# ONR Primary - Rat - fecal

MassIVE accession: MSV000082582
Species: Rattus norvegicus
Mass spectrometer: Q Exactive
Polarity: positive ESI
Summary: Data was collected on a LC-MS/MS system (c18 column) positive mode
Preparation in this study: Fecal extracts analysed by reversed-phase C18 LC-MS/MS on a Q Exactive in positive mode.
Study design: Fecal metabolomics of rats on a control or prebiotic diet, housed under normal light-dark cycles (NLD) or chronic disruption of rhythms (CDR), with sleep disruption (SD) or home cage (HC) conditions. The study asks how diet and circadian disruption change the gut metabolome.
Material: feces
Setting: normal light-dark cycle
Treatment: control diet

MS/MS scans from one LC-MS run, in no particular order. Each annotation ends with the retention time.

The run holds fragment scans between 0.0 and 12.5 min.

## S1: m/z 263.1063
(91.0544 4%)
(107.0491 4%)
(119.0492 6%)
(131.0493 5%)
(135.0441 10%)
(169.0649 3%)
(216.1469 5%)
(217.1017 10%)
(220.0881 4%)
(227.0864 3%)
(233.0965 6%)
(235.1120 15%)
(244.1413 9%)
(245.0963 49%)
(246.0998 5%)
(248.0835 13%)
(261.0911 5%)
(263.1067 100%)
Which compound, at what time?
Fragment formulas: 245.0963 C18H13O+, 235.1120 C17H15O+, 217.1017 C17H13+, 135.0441 C8H7O2+. Composition C18H15O2+; not identified further. (p = 1.00). Observed at 4.3 min.

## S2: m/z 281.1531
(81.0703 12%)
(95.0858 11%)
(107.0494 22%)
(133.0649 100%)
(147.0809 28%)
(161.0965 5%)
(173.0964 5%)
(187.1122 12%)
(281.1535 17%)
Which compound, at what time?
Main product ions: 147.0809 C10H11O+, 133.0649 C9H9O+, 107.0494 C7H7O+. Composition C19H21O2+; not identified further. (p = 1.00). Observed at 5.1 min.

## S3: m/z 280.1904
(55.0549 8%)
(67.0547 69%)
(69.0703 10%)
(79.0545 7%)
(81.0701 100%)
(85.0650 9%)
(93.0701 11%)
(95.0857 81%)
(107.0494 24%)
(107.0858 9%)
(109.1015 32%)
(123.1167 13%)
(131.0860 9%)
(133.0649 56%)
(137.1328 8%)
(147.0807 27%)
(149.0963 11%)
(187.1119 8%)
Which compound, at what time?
Fragments: 133.0649 C9H9O+, 95.0857 C7H11+, 81.0701 C6H9+, 67.0547 C5H7+. Ion formula probably C16H26NO3+. (p = 0.82). Observed at 5.0 min.

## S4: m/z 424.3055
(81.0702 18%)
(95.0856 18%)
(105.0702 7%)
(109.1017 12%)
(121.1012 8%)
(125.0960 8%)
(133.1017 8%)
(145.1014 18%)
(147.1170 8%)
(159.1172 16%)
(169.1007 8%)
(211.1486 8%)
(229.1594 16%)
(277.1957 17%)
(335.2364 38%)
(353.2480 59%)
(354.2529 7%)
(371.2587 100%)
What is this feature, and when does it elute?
Assigned ions: 371.2587 C24H35O3+, 353.2480 C24H33O2+, 335.2364 C24H31O+, 145.1014 C11H13+. [M+NH4]+ of C24H38O5. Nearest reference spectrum 3-Dehydrocholic acid, CC(CCC(=O)O)C1CCC2C3C(O)CC4CC(=O)CCC4(C)C3CC(O)C12C; the fit is partial, so an isomer is as likely. Observed at 4.4 min.

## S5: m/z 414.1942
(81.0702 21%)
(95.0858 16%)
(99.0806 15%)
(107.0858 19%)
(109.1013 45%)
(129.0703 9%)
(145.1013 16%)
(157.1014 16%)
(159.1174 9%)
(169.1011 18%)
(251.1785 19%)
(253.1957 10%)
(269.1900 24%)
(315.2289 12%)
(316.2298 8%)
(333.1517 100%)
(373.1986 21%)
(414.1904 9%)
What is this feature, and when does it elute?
Likely formula C20H28O6S ([M+NH4]+, ion C20H32NO6S+). (p = 0.93). Observed at 3.7 min.

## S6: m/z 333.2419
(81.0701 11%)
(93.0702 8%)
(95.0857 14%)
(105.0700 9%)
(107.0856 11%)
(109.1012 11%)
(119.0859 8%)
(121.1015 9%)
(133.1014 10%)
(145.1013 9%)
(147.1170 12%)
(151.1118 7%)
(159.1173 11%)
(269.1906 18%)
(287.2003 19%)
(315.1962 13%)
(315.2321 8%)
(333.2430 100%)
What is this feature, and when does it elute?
Assigned ions: 287.2003 C19H27O2+, 269.1906 C19H25O+, 95.0857 C7H11+. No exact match. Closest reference: FA 20:5 ethyl ester ([M+H]+ 331.2632), shifted by +1.9793 (+O -CH2). That gives C21H32O3 ([M+H]+). Treat the relationship as a lead only. Observed at 4.2 min.

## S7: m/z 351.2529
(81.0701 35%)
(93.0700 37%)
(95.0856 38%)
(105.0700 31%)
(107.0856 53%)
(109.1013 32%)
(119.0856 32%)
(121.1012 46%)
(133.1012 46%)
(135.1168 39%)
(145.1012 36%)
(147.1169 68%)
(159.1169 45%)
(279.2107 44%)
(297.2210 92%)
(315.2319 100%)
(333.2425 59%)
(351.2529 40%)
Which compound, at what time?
Fragment formulas: 333.2425 C21H33O3+, 315.2319 C21H31O2+, 297.2210 C21H29O+, 147.1169 C11H15+, 133.1012 C10H13+, 107.0856 C8H11+. Likely formula C21H34O4 ([M+H]+, ion C21H35O4+). (p = 0.87). Observed at 4.0 min.

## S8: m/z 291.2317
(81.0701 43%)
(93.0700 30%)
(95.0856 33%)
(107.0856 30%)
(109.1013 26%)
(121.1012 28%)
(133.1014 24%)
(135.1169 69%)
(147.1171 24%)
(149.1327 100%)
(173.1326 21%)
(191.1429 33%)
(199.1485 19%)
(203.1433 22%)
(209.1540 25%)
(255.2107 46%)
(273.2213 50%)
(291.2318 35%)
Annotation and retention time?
Assigned ions: 149.1327 C11H17+, 135.1169 C10H15+. Likely formula C19H30O2 ([M+H]+, ion C19H31O2+). (p = 0.72). Observed at 4.9 min.
Structure candidates for C19H30O2 [M+H]+, most likely first: androst-5-en-3beta,17beta-diol, CC12CCC(O)CC1=CCC1C2CCC2(C)C(O)CCC12, p=11%; not listed, p=89%

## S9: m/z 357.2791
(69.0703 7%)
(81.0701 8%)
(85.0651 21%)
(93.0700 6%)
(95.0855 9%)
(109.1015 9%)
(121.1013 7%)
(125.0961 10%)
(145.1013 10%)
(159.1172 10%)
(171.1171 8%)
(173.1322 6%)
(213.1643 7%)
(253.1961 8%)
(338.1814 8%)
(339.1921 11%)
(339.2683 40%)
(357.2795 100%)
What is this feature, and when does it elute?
Main product ions: 339.2683 C24H35O+, 145.1013 C11H13+, 125.0961 C8H13O+, 85.0651 C5H9O+. Composition C24H37O2+; not identified further. (p = 0.96). Observed at 4.5 min.

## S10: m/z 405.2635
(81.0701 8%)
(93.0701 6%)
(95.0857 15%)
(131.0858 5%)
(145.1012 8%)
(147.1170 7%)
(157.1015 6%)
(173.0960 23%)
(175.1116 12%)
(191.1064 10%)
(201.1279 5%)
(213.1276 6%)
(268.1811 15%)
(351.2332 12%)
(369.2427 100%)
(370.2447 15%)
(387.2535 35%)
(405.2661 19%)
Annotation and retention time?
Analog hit: 3alpha,6beta,7beta,12alpha-Tetrahydroxy-5beta-cholan-24-oic Acid | CC(CCC(=O)O)C1CCC2C3C(O)C(O)C4CC(O)CCC4(C)C3CC(O)C12C | [M+H-2H2O]+ | delta +15.9949 | +O. Ion formula C24H37O5+. The scaffold is a hypothesis. Observed at 4.2 min.

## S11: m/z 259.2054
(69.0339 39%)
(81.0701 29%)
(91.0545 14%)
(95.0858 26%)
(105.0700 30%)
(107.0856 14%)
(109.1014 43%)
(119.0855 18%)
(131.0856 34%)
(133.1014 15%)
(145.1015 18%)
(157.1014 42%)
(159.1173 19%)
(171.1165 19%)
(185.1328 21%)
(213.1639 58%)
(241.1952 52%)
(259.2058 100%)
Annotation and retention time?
Assigned ions: 241.1952 C18H25+, 213.1639 C16H21+, 157.1014 C12H13+, 131.0856 C10H11+, 109.1014 C8H13+, 69.0339 C4H5O+. Composition C18H27O+; not identified further. (p = 1.00). Observed at 3.7 min.

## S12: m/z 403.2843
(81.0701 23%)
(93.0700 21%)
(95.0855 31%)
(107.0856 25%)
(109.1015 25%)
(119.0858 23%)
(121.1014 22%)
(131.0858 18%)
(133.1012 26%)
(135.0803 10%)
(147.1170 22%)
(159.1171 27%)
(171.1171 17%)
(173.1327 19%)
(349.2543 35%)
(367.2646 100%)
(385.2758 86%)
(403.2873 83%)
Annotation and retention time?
Level 3: related to the [M+H-H2O]+ ion of Deoxycholic acid, CC(CCC(=O)O)C1CCC2C3CCC4CC(O)CCC4(C)C3CC(O)C12C, with +CO (+27.9949 Da). Ion formula C25H39O4+. Treat the relationship as a lead only. Observed at 4.6 min.

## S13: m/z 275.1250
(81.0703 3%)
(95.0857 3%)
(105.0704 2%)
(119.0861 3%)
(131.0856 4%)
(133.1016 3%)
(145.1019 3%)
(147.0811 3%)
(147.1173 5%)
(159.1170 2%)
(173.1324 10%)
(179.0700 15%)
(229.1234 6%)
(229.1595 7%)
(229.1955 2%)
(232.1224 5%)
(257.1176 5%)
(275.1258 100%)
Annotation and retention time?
Composition C14H20NaO4+; not identified further. Another ion of the same compound would help confirm this. (p = 0.98). Observed at 4.5 min.

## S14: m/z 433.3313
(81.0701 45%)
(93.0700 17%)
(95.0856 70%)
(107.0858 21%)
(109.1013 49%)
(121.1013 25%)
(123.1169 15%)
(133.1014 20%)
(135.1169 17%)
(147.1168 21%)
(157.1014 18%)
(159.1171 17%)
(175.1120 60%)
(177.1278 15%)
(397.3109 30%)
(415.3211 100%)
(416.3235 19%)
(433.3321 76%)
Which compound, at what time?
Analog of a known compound (CC(CCC(=O)O)C1CCC2C3CC(=O)C4CC(O)CCC4(C)C3CCC12C); mass difference +42.0470, +C3H6. Ion C27H45O4+, neutral C27H44O4. The scaffold is a hypothesis. Observed at 5.0 min.

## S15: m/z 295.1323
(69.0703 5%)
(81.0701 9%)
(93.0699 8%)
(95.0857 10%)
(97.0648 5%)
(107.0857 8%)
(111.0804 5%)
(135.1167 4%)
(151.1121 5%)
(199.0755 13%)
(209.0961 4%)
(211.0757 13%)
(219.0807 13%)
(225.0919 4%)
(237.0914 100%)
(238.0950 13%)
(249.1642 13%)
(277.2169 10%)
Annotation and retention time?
Composition C19H19O3+; not identified further. (p = 1.00). Observed at 3.9 min.
Structure candidates for C19H18O3 [M+H]+, most likely first: O=C1C=CCCc2ccc(O)c(c2)-c2cc(ccc2O)CC1, p=14%; O=C1C=CCCCc2ccc(O)c(c2)-c2cc(ccc2O)C1, p=3%; not listed, p=83%

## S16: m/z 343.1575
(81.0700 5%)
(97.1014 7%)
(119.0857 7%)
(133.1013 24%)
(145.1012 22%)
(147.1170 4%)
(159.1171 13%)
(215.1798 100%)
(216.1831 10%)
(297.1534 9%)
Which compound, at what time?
Ion formula probably C17H27O5S+. Another ion of the same compound would help confirm this. (p = 0.88). Observed at 3.6 min.

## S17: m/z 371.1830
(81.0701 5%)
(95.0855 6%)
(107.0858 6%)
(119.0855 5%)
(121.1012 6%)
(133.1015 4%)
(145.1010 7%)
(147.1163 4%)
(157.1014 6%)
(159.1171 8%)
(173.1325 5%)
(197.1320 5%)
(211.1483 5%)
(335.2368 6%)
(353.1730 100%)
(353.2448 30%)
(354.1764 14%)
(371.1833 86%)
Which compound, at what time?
Likely formula C20H28O5 ([M+Na]+, ion C20H28NaO5+). (p = 0.94). Observed at 4.0 min.

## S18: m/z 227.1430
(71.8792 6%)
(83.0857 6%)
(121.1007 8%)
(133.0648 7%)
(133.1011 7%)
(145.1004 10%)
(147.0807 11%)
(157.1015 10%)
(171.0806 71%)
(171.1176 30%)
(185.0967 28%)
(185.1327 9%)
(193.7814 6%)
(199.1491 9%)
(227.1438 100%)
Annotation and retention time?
Peaks explained: 185.0967 C13H13O+, 171.1176 C13H15+, 171.0806 C12H11O+, 147.0807 C10H11O+. Composition C16H19O+; not identified further. (p = 1.00). Observed at 4.2 min.

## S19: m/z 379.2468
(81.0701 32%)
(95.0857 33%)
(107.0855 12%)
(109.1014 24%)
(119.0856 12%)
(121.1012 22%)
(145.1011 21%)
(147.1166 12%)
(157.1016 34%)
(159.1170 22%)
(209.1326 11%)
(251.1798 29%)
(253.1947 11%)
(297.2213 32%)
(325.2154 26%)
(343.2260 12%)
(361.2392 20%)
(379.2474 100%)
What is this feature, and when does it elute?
Likely formula C22H34O5 ([M+H]+, ion C22H35O5+). Likely class: Steroids and steroid derivatives. (p = 0.85). Observed at 4.2 min.
Structure candidates for C22H34O5 [M+H]+, most likely first: CC(C(=O)O)C1CCC2C3C(O)CC4CC(O)CCC4(C)C3CC(=O)C12C, p=4%; CC(C(=O)O)C1CCC2C3C(=O)CC4CC(O)CCC4(C)C3C(O)CC12C, p=4%; CC(O)C1CCC2C3=C(C(O)CC21C)C1(C)CCC(O)C(C(=O)O)C1CC3, p=3%; not listed, p=89%

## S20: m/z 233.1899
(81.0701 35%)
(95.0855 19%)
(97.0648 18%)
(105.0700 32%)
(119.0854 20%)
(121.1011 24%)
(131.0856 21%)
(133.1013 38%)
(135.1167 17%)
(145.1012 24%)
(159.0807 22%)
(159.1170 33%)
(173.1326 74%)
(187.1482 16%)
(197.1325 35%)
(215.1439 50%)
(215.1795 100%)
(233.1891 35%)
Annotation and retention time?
Composition C16H25O+; not identified further. (p = 1.00). Observed at 3.8 min.

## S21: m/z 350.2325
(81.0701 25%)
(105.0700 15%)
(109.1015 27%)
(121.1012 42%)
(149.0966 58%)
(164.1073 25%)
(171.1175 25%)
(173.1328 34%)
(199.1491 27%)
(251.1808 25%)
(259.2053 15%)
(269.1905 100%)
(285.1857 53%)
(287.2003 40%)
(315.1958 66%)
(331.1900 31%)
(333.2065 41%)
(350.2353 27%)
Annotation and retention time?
Main product ions: 333.2065 C20H29O4+, 315.1958 C20H27O3+, 285.1857 C19H25O2+, 269.1905 C19H25O+, 149.0966 C10H13O+, 121.1012 C9H13+. Composition C20H32NO4+; not identified further. (p = 1.00). Observed at 4.6 min.

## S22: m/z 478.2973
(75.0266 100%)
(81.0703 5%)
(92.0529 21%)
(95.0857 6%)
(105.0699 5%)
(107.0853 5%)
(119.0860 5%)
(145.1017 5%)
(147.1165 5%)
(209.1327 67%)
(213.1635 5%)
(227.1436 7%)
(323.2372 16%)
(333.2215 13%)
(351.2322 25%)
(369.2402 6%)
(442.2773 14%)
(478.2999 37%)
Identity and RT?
Likely formula C27H43NO4S ([M+H]+, ion C27H44NO4S+). Likely class: Steroids and steroid derivatives. (p = 0.88). Observed at 4.6 min.
Structure candidates for C27H43NO4S [M+H]+, most likely first: CSCCNC(=O)CCC(C)C1CCC2C3C(=O)CC4CC(O)CCC4(C)C3CC(=O)C12C (in silico), p=14%; not listed, p=86%

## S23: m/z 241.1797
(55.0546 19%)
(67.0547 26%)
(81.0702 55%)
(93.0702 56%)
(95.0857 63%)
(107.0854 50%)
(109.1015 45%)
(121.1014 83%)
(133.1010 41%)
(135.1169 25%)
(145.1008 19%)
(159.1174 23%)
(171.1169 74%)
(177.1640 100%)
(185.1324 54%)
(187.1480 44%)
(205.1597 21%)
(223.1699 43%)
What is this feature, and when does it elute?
Peaks explained: 177.1640 C13H21+, 121.1014 C9H13+. Composition C14H25O3+; not identified further. (p = 0.99). Observed at 3.6 min.

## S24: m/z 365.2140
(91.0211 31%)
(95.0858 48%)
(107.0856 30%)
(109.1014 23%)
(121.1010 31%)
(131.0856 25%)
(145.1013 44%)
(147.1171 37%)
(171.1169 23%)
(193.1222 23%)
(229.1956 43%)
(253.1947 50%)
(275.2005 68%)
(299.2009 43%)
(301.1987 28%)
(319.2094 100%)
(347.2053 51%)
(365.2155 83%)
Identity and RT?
Level 4: C21H33O3S+. Observed at 5.0 min.
